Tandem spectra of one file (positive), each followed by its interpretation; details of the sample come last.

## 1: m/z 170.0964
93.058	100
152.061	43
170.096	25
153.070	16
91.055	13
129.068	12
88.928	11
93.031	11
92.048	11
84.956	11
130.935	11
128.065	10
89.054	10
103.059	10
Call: Ion formula C12H12N+; adduct and structure open. RT 335 s.

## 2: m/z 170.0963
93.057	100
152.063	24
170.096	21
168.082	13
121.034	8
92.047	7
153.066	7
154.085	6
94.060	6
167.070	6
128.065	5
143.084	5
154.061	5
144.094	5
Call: Ion formula C12H12N+; adduct and structure open. RT 337 s.

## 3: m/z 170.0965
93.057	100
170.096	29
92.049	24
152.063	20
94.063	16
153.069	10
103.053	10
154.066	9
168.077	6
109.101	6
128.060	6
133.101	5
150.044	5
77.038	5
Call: Ion formula C12H12N+; adduct and structure open. Class: Benzene and substituted derivatives. RT 355 s.

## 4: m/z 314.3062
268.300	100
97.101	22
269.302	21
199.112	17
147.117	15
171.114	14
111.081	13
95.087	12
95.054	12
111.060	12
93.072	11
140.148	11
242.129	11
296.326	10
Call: Ion formula C19H40NO2+; adduct and structure open. RT 381 s.

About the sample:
MS platform: maXis
Study design: Human breast milk was extracted with different solvents (methanol and ethanol at 50% and 80%) to compare extraction efficiency. Samples were analysed by C18 reversed-phase UHPLC-MS/MS in positive mode.
Method: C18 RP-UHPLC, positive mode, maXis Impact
Run type: blank
Study: Breast Milk metabolomics - Solvent Screen - take 2
